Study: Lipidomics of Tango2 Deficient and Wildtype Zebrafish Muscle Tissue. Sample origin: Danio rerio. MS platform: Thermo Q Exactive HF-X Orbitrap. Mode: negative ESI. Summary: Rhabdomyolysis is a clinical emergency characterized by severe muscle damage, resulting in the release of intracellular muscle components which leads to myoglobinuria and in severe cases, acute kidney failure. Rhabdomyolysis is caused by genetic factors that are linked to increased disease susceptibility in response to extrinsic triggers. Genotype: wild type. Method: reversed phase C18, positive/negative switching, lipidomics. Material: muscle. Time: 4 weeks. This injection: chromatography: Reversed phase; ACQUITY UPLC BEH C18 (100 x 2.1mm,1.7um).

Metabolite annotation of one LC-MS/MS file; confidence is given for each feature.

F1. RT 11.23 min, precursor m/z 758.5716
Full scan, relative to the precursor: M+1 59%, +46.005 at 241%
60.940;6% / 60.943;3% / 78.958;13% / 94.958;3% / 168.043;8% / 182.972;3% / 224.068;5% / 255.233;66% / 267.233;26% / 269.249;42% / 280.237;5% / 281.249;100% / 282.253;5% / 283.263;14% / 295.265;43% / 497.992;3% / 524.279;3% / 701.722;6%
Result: Likely formula C42H82NO8P ([M-H]-, ion C42H81NO8P-). Class: Glycerophospholipids.
Peak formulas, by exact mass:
168.043: C4H11NO4P-
255.233: C16H31O2-
267.233: C17H31O2-
281.249: C18H33O2-
295.265: C19H35O2-

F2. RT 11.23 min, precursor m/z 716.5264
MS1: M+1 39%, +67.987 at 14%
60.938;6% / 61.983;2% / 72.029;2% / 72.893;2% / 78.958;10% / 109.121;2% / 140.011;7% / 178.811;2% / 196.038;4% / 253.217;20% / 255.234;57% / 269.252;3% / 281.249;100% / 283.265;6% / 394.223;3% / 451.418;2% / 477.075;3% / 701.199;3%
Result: Lipid: PE 16:0_18:1 (C39H76NO8P, [M-H]-). Double-bond positions are not determined.
Peak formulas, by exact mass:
255.234: C16H31O2-
281.249: C18H33O2-
283.265: C18H35O2-

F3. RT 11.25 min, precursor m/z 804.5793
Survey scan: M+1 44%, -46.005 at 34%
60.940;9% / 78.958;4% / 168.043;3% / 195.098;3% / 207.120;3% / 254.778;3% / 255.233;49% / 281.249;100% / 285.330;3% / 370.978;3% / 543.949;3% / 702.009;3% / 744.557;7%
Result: [M+HCOO]- of PC 16:0_18:1, C42H82NO8P (rule-based lipid annotation). Chain lengths come from the fragments; sn-positions and double-bond positions are open.
Peak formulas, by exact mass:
255.233: C16H31O2-
281.249: C18H33O2-
744.557: C41H79NO8P-

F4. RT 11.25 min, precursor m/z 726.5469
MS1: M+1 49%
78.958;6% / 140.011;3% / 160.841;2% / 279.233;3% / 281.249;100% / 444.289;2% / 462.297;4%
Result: Lipid PE O-36:3 (C41H78NO7P, [M-H]-); chains and positions are not fixed.
Peak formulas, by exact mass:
281.249: C18H33O2-

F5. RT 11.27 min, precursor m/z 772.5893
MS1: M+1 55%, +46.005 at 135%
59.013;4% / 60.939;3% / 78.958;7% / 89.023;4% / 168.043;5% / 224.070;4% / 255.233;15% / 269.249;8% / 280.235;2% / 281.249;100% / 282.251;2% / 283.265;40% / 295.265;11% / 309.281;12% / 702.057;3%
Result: Likely formula C43H84NO8P ([M-H]-, ion C43H83NO8P-). Class: Glycerophospholipids.
Possible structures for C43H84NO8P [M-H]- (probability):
PE-NMe2(18:1(11Z)/18:0), CCCCCCC=CCCCCCCCCCC(=O)OCC(COP(=O)(O)OCCN(C)C)OC(=O)CCCCCCCCCCCCCCCCC 7%
CCCCCCCCC=CCCCCCCCC(=O)OC(COC(=O)CCCCCCCCCCCCCCCCC)COP(=O)([O-])OC[N+](C)(C)C 4%
something else 89%
Peak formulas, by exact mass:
255.233: C16H31O2-
269.249: C17H33O2-
281.249: C18H33O2-
283.265: C18H35O2-
295.265: C19H35O2-
309.281: C20H37O2-

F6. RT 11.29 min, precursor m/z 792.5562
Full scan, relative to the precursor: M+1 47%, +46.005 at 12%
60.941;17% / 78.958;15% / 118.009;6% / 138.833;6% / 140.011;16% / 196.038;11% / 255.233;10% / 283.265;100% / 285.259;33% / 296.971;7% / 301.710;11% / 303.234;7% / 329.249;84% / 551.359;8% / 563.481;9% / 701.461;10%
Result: phosphatidylethanolamine; PE 18:0_22:5; C45H80NO8P; [M-H]-.
Peak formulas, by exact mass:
140.011: C6H4O4-•
196.038: C9H8O5-•
255.233: C16H31O2-
283.265: C18H35O2-
285.259: C21H33-
303.234: C20H31O2-
329.249: C22H33O2-

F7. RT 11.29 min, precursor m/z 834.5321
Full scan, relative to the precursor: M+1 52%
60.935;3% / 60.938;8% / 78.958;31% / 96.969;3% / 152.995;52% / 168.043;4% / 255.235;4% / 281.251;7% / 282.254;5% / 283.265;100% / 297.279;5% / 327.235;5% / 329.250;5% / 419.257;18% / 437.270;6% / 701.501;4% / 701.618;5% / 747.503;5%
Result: Likely formula C46H78NO10P ([M-H]-, ion C46H77NO10P-). Class: Glycerophospholipids.
Peak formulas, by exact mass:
281.251: C18H33O2-
283.265: C18H35O2-
327.235: C22H31O2-
329.250: C22H33O2-
419.257: C21H40O6P-

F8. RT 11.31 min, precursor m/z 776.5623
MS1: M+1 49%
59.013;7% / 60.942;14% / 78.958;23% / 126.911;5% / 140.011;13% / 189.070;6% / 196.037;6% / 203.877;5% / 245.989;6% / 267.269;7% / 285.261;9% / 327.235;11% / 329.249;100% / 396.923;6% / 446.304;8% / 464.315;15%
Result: Likely formula C45H80NO7P ([M-H]-, ion C45H79NO7P-). Class: Glycerophospholipids.
Peak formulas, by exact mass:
140.011: C6H4O4-•
285.261: C21H33-
327.235: C22H31O2-
329.249: C22H33O2-

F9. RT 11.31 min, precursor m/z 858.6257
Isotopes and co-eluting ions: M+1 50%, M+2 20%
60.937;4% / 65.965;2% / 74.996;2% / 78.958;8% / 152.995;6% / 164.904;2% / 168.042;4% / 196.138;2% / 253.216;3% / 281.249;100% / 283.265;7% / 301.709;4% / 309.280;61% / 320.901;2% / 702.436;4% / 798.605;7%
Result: [M+HCOO]- of PC 18:1_20:1, C46H88NO8P (rule-based lipid annotation). Chain lengths come from the fragments; sn-positions and double-bond positions are open.
Peak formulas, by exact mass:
283.265: C18H35O2-
309.280: C20H37O2-
798.605: C45H85NO8P-

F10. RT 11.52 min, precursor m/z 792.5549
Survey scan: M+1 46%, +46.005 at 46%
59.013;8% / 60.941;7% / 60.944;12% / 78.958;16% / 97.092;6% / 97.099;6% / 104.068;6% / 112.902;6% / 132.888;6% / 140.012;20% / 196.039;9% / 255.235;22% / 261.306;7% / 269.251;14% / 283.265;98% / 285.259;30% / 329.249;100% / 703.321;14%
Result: [M-H]- of PE 18:0_22:5, C45H80NO8P (rule-based lipid annotation).
Peak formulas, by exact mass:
140.012: C2H7NO4P-
196.039: C5H11NO5P-
255.235: C16H31O2-
283.265: C18H35O2-
285.259: C21H33-
329.249: C22H33O2-

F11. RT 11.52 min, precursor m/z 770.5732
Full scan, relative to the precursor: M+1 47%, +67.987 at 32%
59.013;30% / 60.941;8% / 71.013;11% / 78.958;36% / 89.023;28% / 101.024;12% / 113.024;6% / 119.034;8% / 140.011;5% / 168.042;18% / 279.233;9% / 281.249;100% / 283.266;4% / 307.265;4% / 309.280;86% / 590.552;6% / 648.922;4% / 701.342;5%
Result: PE 18:1_20:1, C43H82NO8P, [M-H]-; phosphatidylethanolamine by its class-specific fragments. Double-bond positions are not determined.
Peak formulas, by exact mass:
279.233: C18H31O2-
309.280: C20H37O2-
590.552: C38H72NO3-

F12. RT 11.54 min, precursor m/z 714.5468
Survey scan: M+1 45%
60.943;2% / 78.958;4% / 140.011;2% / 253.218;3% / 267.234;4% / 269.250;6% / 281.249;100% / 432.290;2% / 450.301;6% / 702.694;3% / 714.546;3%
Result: Likely formula C40H78NO7P ([M-H]-, ion C40H77NO7P-). Class: Glycerophospholipids.
Peak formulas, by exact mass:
267.234: C17H31O2-
269.250: C17H33O2-
281.249: C18H33O2-
450.301: C22H45NO6P-
714.546: C40H77NO7P- (precursor)

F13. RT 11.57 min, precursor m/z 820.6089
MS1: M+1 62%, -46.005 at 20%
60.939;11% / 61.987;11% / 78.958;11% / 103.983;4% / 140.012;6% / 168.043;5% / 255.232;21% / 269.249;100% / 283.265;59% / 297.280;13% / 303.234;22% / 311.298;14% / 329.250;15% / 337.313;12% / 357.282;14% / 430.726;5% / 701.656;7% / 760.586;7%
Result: Level 3: PC 17:0_18:0 | C43H86NO8P | [M+HCOO]-.
Peak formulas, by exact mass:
140.012: C2H7NO4P-
168.043: C4H11NO4P-
269.249: C17H33O2-
283.265: C18H35O2-
297.280: C19H37O2-
303.234: C20H31O2-
311.298: C20H39O2-
329.250: C22H33O2-
337.313: C22H41O2-
357.282: C24H37O2-

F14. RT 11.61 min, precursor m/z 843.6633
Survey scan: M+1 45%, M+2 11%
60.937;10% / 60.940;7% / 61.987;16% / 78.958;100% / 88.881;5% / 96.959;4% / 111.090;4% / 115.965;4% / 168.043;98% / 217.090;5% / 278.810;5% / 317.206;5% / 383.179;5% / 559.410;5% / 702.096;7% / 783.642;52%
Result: Level 3: SM 41:2;O2 | C46H91N2O6P | [M+HCOO]-.
Peak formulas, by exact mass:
168.043: C8H8O4-•
559.410: C26H60N2O8P-
783.642: C45H88N2O6P-

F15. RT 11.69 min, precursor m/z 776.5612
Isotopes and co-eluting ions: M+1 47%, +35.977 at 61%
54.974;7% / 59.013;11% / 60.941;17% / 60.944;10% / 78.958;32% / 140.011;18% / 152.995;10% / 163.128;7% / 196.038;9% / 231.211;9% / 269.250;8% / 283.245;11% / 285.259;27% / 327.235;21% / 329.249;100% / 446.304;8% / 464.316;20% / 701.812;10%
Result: Likely formula C45H80NO7P ([M-H]-, ion C45H79NO7P-). Class: Glycerophospholipids.
Peak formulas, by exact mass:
196.038: C5H11NO5P-
269.250: C17H33O2-
285.259: C21H33-
327.235: C22H31O2-
329.249: C22H33O2-
464.316: C23H47NO6P-

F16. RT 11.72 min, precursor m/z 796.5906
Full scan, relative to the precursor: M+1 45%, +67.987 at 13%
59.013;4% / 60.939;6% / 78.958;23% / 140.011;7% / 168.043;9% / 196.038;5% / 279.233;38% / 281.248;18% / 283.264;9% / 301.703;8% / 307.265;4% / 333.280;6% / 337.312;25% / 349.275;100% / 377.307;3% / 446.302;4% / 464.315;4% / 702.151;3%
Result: phosphatidylethanolamine; PE 18:2_22:1; C45H84NO8P; [M-H]-.
Peak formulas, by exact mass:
196.038: C5H11NO5P-
279.233: C18H31O2-
307.265: C20H35O2-
333.280: C22H37O2-
337.312: C22H41O2-
349.275: C22H37O3-

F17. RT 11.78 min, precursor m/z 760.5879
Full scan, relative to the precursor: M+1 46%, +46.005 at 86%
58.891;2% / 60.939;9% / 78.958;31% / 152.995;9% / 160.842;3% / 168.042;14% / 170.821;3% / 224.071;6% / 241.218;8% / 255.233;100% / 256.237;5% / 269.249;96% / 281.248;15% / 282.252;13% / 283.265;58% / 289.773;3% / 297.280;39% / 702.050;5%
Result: Likely formula C42H84NO8P ([M-H]-, ion C42H83NO8P-). Class: Glycerophospholipids.
Peak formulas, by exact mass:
224.071: C7H15NO5P-
241.218: C15H29O2-
255.233: C16H31O2-
269.249: C17H33O2-
283.265: C18H35O2-

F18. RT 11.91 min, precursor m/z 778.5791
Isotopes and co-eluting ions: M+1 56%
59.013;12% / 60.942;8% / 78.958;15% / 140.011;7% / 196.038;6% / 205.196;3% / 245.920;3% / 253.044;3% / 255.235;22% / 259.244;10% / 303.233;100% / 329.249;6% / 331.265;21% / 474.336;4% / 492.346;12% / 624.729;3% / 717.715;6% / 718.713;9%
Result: Likely formula C45H82NO7P ([M-H]-, ion C45H81NO7P-). Class: Glycerophospholipids.
Peak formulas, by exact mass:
196.038: C5H11NO5P-
255.235: C16H31O2-
259.244: C19H31-
303.233: C20H31O2-
329.249: C22H33O2-
331.265: C22H35O2-

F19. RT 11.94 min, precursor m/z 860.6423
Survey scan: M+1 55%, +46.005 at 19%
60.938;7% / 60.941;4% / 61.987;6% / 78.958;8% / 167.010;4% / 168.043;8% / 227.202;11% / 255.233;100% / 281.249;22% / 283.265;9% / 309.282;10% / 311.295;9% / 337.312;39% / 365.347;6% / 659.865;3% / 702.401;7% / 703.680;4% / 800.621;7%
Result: Level 3: PC 16:0_22:1 | C46H90NO8P | [M+HCOO]-. Double-bond positions are not determined.
Peak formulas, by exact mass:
78.958: O3P-
168.043: C4H11NO4P-
227.202: C14H27O2-
255.233: C16H31O2-
283.265: C18H35O2-
309.282: C20H37O2-
337.312: C22H41O2-
800.621: C45H87NO8P-

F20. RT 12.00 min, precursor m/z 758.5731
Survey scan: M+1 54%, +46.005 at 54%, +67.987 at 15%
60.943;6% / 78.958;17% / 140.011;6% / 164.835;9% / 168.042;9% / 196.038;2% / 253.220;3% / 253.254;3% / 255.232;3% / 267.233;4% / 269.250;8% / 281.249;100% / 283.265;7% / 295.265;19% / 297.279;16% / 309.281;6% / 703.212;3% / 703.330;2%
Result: Fragments are those of a phosphatidylethanolamine. Mass fits PE 37:1, C42H82NO8P, as [M-H]-.
Peak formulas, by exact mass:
269.250: C17H33O2-
281.249: C18H33O2-
283.265: C18H35O2-
295.265: C19H35O2-
309.281: C20H37O2-

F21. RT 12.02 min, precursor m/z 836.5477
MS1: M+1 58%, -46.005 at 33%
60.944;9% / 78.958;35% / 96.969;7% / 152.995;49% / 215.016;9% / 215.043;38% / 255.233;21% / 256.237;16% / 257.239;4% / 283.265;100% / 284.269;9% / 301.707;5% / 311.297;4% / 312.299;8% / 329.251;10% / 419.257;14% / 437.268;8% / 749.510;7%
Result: The ion is C46H79NO10P-. Class: Glycerophospholipids.
Peak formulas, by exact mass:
255.233: C16H31O2-
283.265: C18H35O2-
419.257: C21H40O6P-
437.268: C21H42O7P-

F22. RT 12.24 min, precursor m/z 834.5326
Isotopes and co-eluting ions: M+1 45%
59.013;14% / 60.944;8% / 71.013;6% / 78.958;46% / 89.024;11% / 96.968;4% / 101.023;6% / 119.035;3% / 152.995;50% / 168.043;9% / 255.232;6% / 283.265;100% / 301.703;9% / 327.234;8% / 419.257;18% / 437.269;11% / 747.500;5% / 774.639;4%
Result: [M-H]- of PS 18:0_22:6, C46H78NO10P (rule-based lipid annotation).
Peak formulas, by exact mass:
168.043: C4H11NO4P-
283.265: C18H35O2-
327.234: C22H31O2-
437.269: C21H42O7P-
747.500: C43H72O8P-

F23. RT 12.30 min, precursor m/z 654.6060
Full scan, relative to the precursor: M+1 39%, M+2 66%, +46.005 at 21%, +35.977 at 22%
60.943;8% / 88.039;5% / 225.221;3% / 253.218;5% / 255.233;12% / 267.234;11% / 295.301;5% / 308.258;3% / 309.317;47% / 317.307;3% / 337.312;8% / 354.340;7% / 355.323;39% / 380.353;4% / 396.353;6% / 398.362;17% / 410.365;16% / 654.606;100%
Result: Likely formula C40H81NO5 ([M-H]-, ion C40H80NO5-). Class: Sphingolipids.
Peak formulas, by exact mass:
253.218: C16H29O2-
255.233: C16H31O2-
267.234: C17H31O2-
295.301: C20H39O-
309.317: C21H41O-
317.307: C19H41O3-
337.312: C22H41O2-
354.340: C22H44NO2-
355.323: C22H43O3-
410.365: C25H48NO3-
654.606: C40H80NO5- (precursor)

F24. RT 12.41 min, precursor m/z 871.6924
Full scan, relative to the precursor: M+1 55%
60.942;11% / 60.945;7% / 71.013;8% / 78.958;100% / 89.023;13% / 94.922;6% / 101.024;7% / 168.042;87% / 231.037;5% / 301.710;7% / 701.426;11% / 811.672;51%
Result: sphingomyelin; SM 43:2;O2; C48H95N2O6P; [M+HCOO]-. Only the total of carbons and double bonds is known.
Peak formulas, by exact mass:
811.672: C47H92N2O6P-

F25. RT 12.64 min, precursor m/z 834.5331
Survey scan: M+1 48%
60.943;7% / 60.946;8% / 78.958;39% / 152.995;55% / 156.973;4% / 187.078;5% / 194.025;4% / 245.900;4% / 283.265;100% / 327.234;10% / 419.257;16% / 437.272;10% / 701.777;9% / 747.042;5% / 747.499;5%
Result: [M-H]- of PS 18:0_22:6, C46H78NO10P (rule-based lipid annotation).
Peak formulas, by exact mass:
283.265: C18H35O2-
327.234: C22H31O2-
437.272: C28H37O4-
747.499: C43H72O8P-

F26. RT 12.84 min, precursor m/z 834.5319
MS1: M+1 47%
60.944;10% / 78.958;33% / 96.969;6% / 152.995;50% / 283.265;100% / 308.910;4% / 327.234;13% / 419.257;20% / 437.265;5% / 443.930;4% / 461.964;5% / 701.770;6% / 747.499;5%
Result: PS 18:0_22:6, C46H78NO10P, [M-H]-; phosphatidylserine by its class-specific fragments.
Peak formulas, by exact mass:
283.265: C18H35O2-
327.234: C22H31O2-
419.257: C21H40O6P-
747.499: C43H72O8P-

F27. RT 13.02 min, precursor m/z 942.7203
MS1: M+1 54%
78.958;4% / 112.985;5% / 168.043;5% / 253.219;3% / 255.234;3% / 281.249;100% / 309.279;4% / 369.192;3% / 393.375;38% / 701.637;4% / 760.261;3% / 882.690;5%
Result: Likely formula C52H100NO8P ([M+HCOO]-, ion C53H101NO10P-). Class: Glycerophospholipids.
Peak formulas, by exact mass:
168.043: C4H11NO4P-
281.249: C18H33O2-
393.375: C26H49O2-

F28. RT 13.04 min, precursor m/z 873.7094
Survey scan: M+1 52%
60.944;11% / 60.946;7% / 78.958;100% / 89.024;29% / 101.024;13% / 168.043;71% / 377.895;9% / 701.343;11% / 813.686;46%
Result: [M+HCOO]- of SM 43:1;O2, C48H97N2O6P (rule-based lipid annotation). Sum composition; the individual chains are not resolved.
Peak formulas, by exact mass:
168.043: C8H8O4-•
813.686: C47H94N2O6P-

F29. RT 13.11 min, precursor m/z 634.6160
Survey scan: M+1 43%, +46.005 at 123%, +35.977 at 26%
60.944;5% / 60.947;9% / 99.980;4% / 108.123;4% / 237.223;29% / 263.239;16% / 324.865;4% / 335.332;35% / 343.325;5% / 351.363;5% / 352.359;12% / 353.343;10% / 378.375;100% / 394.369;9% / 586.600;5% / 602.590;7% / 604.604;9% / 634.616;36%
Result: Likely formula C41H81NO3 ([M-H]-, ion C41H80NO3-). Class: Sphingolipids.
Peak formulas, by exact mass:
237.223: C16H29O-
263.239: C18H31O-
352.359: C23H46NO-
353.343: C23H45O2-
378.375: C25H48NO-
602.590: C40H76NO2-
634.616: C41H80NO3- (precursor)

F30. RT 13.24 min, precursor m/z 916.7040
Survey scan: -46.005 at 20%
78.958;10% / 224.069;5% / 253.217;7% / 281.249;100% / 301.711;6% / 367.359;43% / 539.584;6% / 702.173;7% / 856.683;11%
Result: phosphatidylcholine; PC 18:1_24:0; C50H98NO8P; [M+HCOO]-. Chain lengths come from the fragments; sn-positions and double-bond positions are open.
Peak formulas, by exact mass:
281.249: C18H33O2-
367.359: C24H47O2-
856.683: C49H95NO8P-
